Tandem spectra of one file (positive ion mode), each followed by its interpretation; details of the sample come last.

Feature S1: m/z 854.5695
854.5693   100 precursor
851.8456   2
842.5834   17
806.5480   2 C49H77NO6P+ loss of CH4O2
577.5194   1 C37H69O4+
184.0740   23 C5H15NO4P+
Which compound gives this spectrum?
Fragments are those of a phosphatidylcholine. Mass fits PC 42:10, C50H80NO8P, as [M+H]+. Sum composition; the individual chains are not resolved. Observed at 339 s.

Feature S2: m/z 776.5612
776.5599   100 precursor
733.6227   16
635.5404   84 C43H71O3+
What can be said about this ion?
Composition C45H79NO7P+; not identified further. Observed at 402 s.

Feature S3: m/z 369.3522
369.3523   100 precursor
287.2739   6 C21H35+ loss of C6H10
259.2425   7 C19H31+
257.2268   6 C19H29+
243.2111   8 C18H27+
233.2267   5 C17H29+
215.1796   8 C16H23+
203.1799   6 C15H23+
189.1640   6 C14H21+
175.1485   11 C13H19+
161.1327   22 C12H17+
149.1328   9 C11H17+
147.1171   21 C11H15+
135.1173   12 C10H15+
133.1014   6 C10H13+
109.1018   5 C8H13+
95.0865   5 C7H11+
81.0714   5
What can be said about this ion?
Composition C27H45+; not identified further. Observed at 666 s.

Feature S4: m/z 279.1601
279.1607   13 precursor
205.0865   16 C12H13O3+ loss of C4H10O
149.0239   100 C8H5O3+
121.0293   12 C7H5O2+
Best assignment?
Ion C16H23O4+, likely [M+H]+ of C16H22O4; structure open. Observed at 531 s.
Structure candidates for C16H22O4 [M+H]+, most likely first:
Octyl hydrogen phthalate, CCCCCCCCOC(=O)c1ccccc1C(=O)O: 30%
Dibutyl phthalate, CCCCOC(=O)c1ccccc1C(=O)OCCCC: 12%
Diisobutyl phthalate, CC(C)COC(=O)c1ccccc1C(=O)OCC(C)C: 4%
not listed: 54%

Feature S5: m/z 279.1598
279.1598   13 precursor
205.0862   18 C12H13O3+ loss of C4H10O
149.0235   100 C8H5O3+
121.0292   11 C7H5O2+
What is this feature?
Ion C16H23O4+, likely [M+H]+ of C16H22O4; structure open. Observed at 463 s.
Structure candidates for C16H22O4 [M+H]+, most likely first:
Octyl hydrogen phthalate, CCCCCCCCOC(=O)c1ccccc1C(=O)O: 44%
Dibutyl phthalate, CCCCOC(=O)c1ccccc1C(=O)OCCCC: 11%
Butyl isobutyl phthalate, CCCCOC(=O)c1ccccc1C(=O)OCC(C)C: 4%
Diisobutyl phthalate, CC(C)COC(=O)c1ccccc1C(=O)OCC(C)C: 4%
not listed: 37%

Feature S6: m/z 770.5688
770.5732   87 precursor
704.5601   21 C39H79NO7P+ loss of C4H2O
629.5518   100 C41H73O4+
563.5413   24 C37H71O3+
What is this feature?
phosphatidylethanolamine; PE 38:3; C43H80NO8P; [M+H]+. Sum composition; the individual chains are not resolved. Observed at 430 s.

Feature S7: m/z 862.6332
862.6334   100 precursor
776.6132   42
761.5867   4 C46H82O6P+
635.5400   2
392.2928   2 C20H43NO4P+
385.2750   5
184.0739   21 C5H15NO4P+
What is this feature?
[M+H]+ of PC 42:6, C50H88NO8P (rule-based lipid annotation). Observed at 439 s.

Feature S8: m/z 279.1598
279.1596   13 precursor
205.0861   17 C12H13O3+ loss of C4H10O
149.0238   100 C8H5O3+
121.0293   10 C7H5O2+
What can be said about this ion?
Ion C16H23O4+, likely [M+H]+ of C16H22O4; structure open. Observed at 480 s.
Structure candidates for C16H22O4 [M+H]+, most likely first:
Octyl hydrogen phthalate, CCCCCCCCOC(=O)c1ccccc1C(=O)O: 45%
Dibutyl phthalate, CCCCOC(=O)c1ccccc1C(=O)OCCCC: 10%
Diisobutyl phthalate, CC(C)COC(=O)c1ccccc1C(=O)OCC(C)C: 4%
Butyl isobutyl phthalate, CCCCOC(=O)c1ccccc1C(=O)OCC(C)C: 3%
not listed: 38%

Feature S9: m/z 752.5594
752.5601   100 precursor
734.5510   7 C43H77NO6P+ loss of H2O
611.5410   46 C41H71O3+
484.2835   13 C25H43NO6P+
466.3296   4 C23H49NO6P+
392.2928   69 C20H43NO4P+
361.2741   81 C23H37O3+
307.3007   6 C21H39O+
294.3159   5 C20H40N+
269.2272   5 C20H29+
203.1794   6 C15H23+
What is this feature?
Composition C43H79NO7P+; not identified further. Class: Glycerophospholipids. Observed at 435 s.

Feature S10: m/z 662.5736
662.5730   51 precursor
645.5458   55 C41H73O5+ loss of NH3
627.5352   57 C41H71O4+ loss of H2O + NH3
361.2745   46 C23H37O3+
341.3055   100 C21H41O3+
287.2377   42 C20H31O+
269.2270   27 C20H29+
259.2424   5 C19H31+
203.1793   19 C15H23+
189.1638   5 C14H21+
Best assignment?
Head-group and chain ions give diacylglycerol: DG 18:0_20:4, C41H72O5, [M+NH4]+. Double-bond positions are not determined. Observed at 482 s.

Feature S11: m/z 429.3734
429.3734   100 precursor
411.3617   1 C29H47O+ loss of H2O
401.3419   2 C27H45O2+ loss of C2H4
371.1641   1
303.2307   1 C20H31O2+
233.1537   1 C15H21O2+
219.1376   2 C14H19O2+
205.1224   3 C13H17O2+
201.1274   1 C14H17O+
191.1061   3 C12H15O2+
177.0907   3 C11H13O2+
175.1113   1 C12H15O+
165.0910   20 C10H13O2+
163.1113   4 C11H15O+
149.0959   2 C10H13O+
137.0957   1 C9H13O+
What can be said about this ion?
Composition C29H49O2+; not identified further. Observed at 693 s.

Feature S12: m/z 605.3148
605.3167   100 precursor
549.2532   4
493.1924   3
437.1290   1
417.1563   1
399.1491   1
361.0975   1
343.0863   3
335.1790   17 C19H28O3P+
297.1263   3
279.1158   20
271.2070   8 C19H27O+
243.1754   2 C17H23O+
241.0630   2
223.0526   6 C11H12O3P+
215.1436   3 C15H19O+
213.1642   2 C16H21+
159.0811   1 C11H11O+
Best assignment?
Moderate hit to Bis (2,4-di-tert-butylphenyl) pentaerythritol diphosphite, CC(C)(C)c1ccc(OP2OCC3(CO2)COP(Oc2ccc(C(C)(C)C)cc2C(C)(C)C)OC3)c(C(C)(C)C)c1; C33H50O6P2 as [M+H]+. The formula is firmer than the structure. Observed at 432 s.

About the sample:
Species: Mus musculus
Material: retinal tissue
Method: QTOF positive mode
Time: 1 year old
Sex: female
Dataset: Metabolomics Workbench ST000681 - GNPS - Retinal tissue knockout to study efflux of cholesterol (AGCA1/G1 double KO - TY and LysM cre)
